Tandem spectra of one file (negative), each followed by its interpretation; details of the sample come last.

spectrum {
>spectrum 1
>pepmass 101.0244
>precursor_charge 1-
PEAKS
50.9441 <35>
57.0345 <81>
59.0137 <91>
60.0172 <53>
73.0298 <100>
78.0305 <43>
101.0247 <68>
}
The ion is C4H5O3-. Retention time: 0.2 min. CE 40.
Peak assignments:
- 57.0345 C3H5O- (CO2 lost)
- 59.0137 C2H3O2- (C2H2O lost)
- 73.0298 C3H5O2- (CO lost)
- 101.0247 C4H5O3- precursor

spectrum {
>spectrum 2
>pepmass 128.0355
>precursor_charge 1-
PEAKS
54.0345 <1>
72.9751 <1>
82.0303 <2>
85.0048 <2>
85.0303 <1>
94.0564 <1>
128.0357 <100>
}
The ion is C5H6NO3-. Retention time: 0.3 min. CE 40.
Peak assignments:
- 54.0345 C3H4N- (C2H2O3 lost)
- 82.0303 C4H4NO- (CH2O2 lost)
- 85.0303 C4H5O2- (HNCO lost)
- 128.0357 C5H6NO3- precursor

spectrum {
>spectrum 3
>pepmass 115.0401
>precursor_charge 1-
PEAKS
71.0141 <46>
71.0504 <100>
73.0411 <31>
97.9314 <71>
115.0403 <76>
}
Likely formula C5H8O3 ([M-H]-, ion C5H7O3-). Retention time: 0.4 min. CE 40.
Chance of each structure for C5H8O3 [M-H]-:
- Levulinic acid, CC(=O)CCC(=O)O (0.32)
- 2-Oxopentanoic acid, CCCC(=O)C(=O)O (0.03)
- none of these (0.65)
Peak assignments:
- 71.0141 C3H3O2- (C2H4O lost)
- 71.0504 C4H7O- (CO2 lost)
- 115.0403 C5H7O3- precursor

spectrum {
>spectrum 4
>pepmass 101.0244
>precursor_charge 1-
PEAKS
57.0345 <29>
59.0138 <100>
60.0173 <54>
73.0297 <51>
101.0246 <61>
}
The ion is C4H5O3-. Retention time: 0.6 min. CE 40.
Peak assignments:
- 57.0345 C3H5O- (CO2 lost)
- 59.0138 C2H3O2- (C2H2O lost)
- 73.0297 C3H5O2- (CO lost)
- 101.0246 C4H5O3- precursor

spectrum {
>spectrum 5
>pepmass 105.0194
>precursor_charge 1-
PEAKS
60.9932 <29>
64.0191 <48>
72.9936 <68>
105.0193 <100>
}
The ion is C3H5O4-. Retention time: 0.7 min. CE 40.
Peak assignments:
- 60.9932 CHO3- (C2H4O lost)
- 72.9936 C2HO3- (CH4O lost)
- 105.0193 C3H5O4- precursor

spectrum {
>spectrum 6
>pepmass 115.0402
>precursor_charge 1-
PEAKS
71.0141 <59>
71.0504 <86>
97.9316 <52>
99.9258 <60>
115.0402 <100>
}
Likely formula C5H8O3 ([M-H]-, ion C5H7O3-). Retention time: 1.0 min. CE 40.
Peak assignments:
- 71.0141 C3H3O2- (C2H4O lost)
- 71.0504 C4H7O- (CO2 lost)
- 115.0402 C5H7O3- precursor

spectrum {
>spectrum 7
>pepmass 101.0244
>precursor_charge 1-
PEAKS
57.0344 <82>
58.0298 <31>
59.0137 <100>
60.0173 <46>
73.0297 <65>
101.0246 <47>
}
The ion is C4H5O3-. Retention time: 1.0 min. CE 40.
Peak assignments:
- 57.0344 C3H5O- (CO2 lost)
- 59.0137 C2H3O2- (C2H2O lost)
- 73.0297 C3H5O2- (CO lost)
- 101.0246 C4H5O3- precursor

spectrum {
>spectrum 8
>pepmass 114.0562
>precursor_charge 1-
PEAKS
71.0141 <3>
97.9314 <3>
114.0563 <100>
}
Likely formula C5H9NO2 ([M-H]-, ion C5H8NO2-). Retention time: 1.1 min. CE 40.
Chance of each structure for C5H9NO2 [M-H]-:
- 1-methylazetidine-2-carboxylic acid, CN1CCC1C(=O)O (0.10)
- 2-(ethenylamino)propanoic acid, C=CNC(C)C(=O)O (0.06)
- 3-aminocyclobutane-1-carboxylic acid, NC1CC(C(=O)O)C1 (0.05)
- 2-aminocyclobutane-1-carboxylic acid, NC1CCC1C(=O)O (0.05)
- 4-methylazetidine-2-carboxylic acid, CC1CC(C(=O)O)N1 (0.05)
- none of these (0.69)
Peak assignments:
- 71.0141 C3H3O2- (C2H5N lost)
- 114.0563 C5H8NO2- precursor

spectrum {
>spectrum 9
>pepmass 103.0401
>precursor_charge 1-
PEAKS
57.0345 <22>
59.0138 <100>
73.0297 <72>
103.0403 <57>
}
The ion is C4H7O3-. Retention time: 1.2 min. CE 40.
Peak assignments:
- 57.0345 C3H5O- (CH2O2 lost)
- 59.0138 C2H3O2- (C2H4O lost)
- 73.0297 C3H5O2- (CH2O lost)
- 103.0403 C4H7O3- precursor

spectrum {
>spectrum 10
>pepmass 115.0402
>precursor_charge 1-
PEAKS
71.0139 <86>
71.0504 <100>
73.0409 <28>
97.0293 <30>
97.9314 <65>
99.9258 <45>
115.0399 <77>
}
Likely formula C5H8O3 ([M-H]-, ion C5H7O3-). Retention time: 1.4 min. CE 40.
Chance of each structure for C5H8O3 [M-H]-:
- Levulinic acid, CC(=O)CCC(=O)O (0.32)
- 2-Oxopentanoic acid, CCCC(=O)C(=O)O (0.03)
- none of these (0.65)
Peak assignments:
- 71.0139 C3H3O2- (C2H4O lost)
- 71.0504 C4H7O- (CO2 lost)
- 97.0293 C5H5O2- (H2O lost)
- 115.0399 C5H7O3- precursor

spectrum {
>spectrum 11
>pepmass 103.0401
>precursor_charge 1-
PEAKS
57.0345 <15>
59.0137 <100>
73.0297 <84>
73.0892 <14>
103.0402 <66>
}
The ion is C4H7O3-. Retention time: 1.4 min. CE 40.
Peak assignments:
- 57.0345 C3H5O- (CH2O2 lost)
- 59.0137 C2H3O2- (C2H4O lost)
- 73.0297 C3H5O2- (CH2O lost)
- 103.0402 C4H7O3- precursor

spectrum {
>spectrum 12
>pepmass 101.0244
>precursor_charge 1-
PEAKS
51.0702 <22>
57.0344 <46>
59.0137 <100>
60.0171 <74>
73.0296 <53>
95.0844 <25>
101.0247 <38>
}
The ion is C4H5O3-. Retention time: 1.4 min. CE 40.
Peak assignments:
- 57.0344 C3H5O- (CO2 lost)
- 59.0137 C2H3O2- (C2H2O lost)
- 73.0296 C3H5O2- (CO lost)
- 101.0247 C4H5O3- precursor

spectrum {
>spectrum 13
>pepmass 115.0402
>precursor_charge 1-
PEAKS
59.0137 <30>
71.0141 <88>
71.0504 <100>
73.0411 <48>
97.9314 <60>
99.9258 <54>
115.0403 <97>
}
Likely formula C5H8O3 ([M-H]-, ion C5H7O3-). Retention time: 1.6 min. CE 40.
Chance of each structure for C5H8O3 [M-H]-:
- Levulinic acid, CC(=O)CCC(=O)O (0.32)
- 2-Oxopentanoic acid, CCCC(=O)C(=O)O (0.03)
- none of these (0.65)
Peak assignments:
- 59.0137 C2H3O2- (C3H4O lost)
- 71.0141 C3H3O2- (C2H4O lost)
- 71.0504 C4H7O- (CO2 lost)
- 115.0403 C5H7O3- precursor

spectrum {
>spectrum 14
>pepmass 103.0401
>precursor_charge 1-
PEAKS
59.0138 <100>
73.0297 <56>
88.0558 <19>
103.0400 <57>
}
The ion is C4H7O3-. Retention time: 1.6 min. CE 40.
Peak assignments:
- 59.0138 C2H3O2- (C2H4O lost)
- 73.0297 C3H5O2- (CH2O lost)
- 103.0400 C4H7O3- precursor

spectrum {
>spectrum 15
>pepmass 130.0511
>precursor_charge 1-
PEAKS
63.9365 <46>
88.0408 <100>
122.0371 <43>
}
The ion is C5H8NO3-. Retention time: 1.6 min. CE 40.
Peak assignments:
- 88.0408 C3H6NO2- (C2H2O lost)

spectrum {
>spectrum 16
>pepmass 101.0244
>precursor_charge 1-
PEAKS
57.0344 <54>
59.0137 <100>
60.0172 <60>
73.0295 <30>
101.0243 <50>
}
The ion is C4H5O3-. Retention time: 1.8 min. CE 40.
Peak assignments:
- 57.0344 C3H5O- (CO2 lost)
- 59.0137 C2H3O2- (C2H2O lost)
- 73.0295 C3H5O2- (CO lost)
- 101.0243 C4H5O3- precursor

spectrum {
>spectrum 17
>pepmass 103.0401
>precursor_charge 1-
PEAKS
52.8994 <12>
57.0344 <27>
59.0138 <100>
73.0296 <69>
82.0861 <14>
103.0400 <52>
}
The ion is C4H7O3-. Likely class: Organooxygen compounds. Retention time: 1.8 min. CE 40.
Peak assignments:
- 57.0344 C3H5O- (CH2O2 lost)
- 59.0138 C2H3O2- (C2H4O lost)
- 73.0296 C3H5O2- (CH2O lost)
- 103.0400 C4H7O3- precursor

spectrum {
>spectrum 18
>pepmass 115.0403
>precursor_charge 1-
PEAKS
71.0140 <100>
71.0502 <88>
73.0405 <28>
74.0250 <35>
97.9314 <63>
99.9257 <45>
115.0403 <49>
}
Likely formula C5H8O3 ([M-H]-, ion C5H7O3-). Retention time: 2.0 min. CE 40.
Chance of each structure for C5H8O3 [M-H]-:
- Levulinic acid, CC(=O)CCC(=O)O (0.32)
- 2-Oxopentanoic acid, CCCC(=O)C(=O)O (0.03)
- none of these (0.65)
Peak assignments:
- 71.0140 C3H3O2- (C2H4O lost)
- 71.0502 C4H7O- (CO2 lost)
- 115.0403 C5H7O3- precursor

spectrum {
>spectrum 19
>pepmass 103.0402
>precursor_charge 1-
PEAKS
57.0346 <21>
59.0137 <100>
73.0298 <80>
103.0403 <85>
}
The ion is C4H7O3-. Retention time: 2.0 min. CE 40.
Peak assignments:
- 57.0346 C3H5O- (CH2O2 lost)
- 59.0137 C2H3O2- (C2H4O lost)
- 73.0298 C3H5O2- (CH2O lost)
- 103.0403 C4H7O3- precursor

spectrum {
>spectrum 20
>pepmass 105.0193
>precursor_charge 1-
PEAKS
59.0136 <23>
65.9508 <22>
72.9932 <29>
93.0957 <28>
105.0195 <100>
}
The ion is C3H5O4-. Retention time: 2.0 min. CE 40.
Peak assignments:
- 59.0136 C2H3O2- (CH2O2 lost)
- 72.9932 C2HO3- (CH4O lost)
- 105.0195 C3H5O4- precursor

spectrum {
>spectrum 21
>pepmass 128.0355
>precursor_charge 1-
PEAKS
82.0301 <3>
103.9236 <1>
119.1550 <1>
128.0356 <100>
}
The ion is C5H6NO3-. Retention time: 2.1 min. CE 40.
Peak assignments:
- 82.0301 C4H4NO- (CH2O2 lost)
- 128.0356 C5H6NO3- precursor

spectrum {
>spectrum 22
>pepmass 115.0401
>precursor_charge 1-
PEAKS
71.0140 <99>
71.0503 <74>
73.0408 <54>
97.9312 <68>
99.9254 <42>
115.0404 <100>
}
Likely formula C5H8O3 ([M-H]-, ion C5H7O3-). Retention time: 2.2 min. CE 40.
Chance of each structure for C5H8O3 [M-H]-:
- Levulinic acid, CC(=O)CCC(=O)O (0.32)
- 2-Oxopentanoic acid, CCCC(=O)C(=O)O (0.03)
- none of these (0.65)
Peak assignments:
- 71.0140 C3H3O2- (C2H4O lost)
- 71.0503 C4H7O- (CO2 lost)
- 115.0404 C5H7O3- precursor

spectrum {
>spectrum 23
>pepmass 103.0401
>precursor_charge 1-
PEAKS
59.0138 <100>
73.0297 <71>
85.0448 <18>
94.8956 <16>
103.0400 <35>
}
The ion is C4H7O3-. Retention time: 2.2 min. CE 40.
Peak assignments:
- 59.0138 C2H3O2- (C2H4O lost)
- 73.0297 C3H5O2- (CH2O lost)
- 103.0400 C4H7O3- precursor

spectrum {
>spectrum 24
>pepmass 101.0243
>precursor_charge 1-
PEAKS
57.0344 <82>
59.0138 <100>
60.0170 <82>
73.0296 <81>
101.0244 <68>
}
The ion is C4H5O3-. Retention time: 2.2 min. CE 40.
Peak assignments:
- 57.0344 C3H5O- (CO2 lost)
- 59.0138 C2H3O2- (C2H2O lost)
- 73.0296 C3H5O2- (CO lost)
- 101.0244 C4H5O3- precursor

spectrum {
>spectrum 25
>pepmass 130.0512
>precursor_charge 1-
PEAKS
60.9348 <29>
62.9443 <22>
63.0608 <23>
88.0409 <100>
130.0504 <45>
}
The ion is C5H8NO3-. Retention time: 2.2 min. CE 40.
Peak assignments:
- 88.0409 C3H6NO2- (C2H2O lost)
- 130.0504 C5H8NO3- precursor

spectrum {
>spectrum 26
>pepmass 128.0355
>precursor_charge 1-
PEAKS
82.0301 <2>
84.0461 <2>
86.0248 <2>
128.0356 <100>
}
The ion is C5H6NO3-. Retention time: 2.3 min. CE 40.
Peak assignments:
- 82.0301 C4H4NO- (CH2O2 lost)
- 84.0461 C4H6NO- (CO2 lost)
- 86.0248 C3H4NO2- (C2H2O lost)
- 128.0356 C5H6NO3- precursor

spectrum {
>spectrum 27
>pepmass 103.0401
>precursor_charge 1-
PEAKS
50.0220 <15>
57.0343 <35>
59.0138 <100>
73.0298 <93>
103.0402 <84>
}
The ion is C4H7O3-. Retention time: 2.4 min. CE 40.
Peak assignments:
- 57.0343 C3H5O- (CH2O2 lost)
- 59.0138 C2H3O2- (C2H4O lost)
- 73.0298 C3H5O2- (CH2O lost)
- 103.0402 C4H7O3- precursor

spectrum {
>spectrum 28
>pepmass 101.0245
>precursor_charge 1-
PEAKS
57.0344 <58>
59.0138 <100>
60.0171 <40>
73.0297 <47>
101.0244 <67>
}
The ion is C4H5O3-. Retention time: 2.4 min. CE 40.
Peak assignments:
- 57.0344 C3H5O- (CO2 lost)
- 59.0138 C2H3O2- (C2H2O lost)
- 73.0297 C3H5O2- (CO lost)
- 101.0244 C4H5O3- precursor

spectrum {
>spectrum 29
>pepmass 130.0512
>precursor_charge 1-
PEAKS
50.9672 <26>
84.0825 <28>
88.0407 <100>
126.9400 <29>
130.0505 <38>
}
The ion is C5H8NO3-. Retention time: 2.5 min. CE 40.
Peak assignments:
- 88.0407 C3H6NO2- (C2H2O lost)
- 130.0505 C5H8NO3- precursor

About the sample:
Organism: Mus musculus
MS platform: Thermo Q Exactive Plus Orbitrap
Sample: treatment: IL-4; dose: 20 ng/mL; genotype: wild type; material: bone marrow-derived macrophages; time: 16 hours; chromatography: HILIC; XBridge Amide (100 x 4.6mm, 3.5um)
Data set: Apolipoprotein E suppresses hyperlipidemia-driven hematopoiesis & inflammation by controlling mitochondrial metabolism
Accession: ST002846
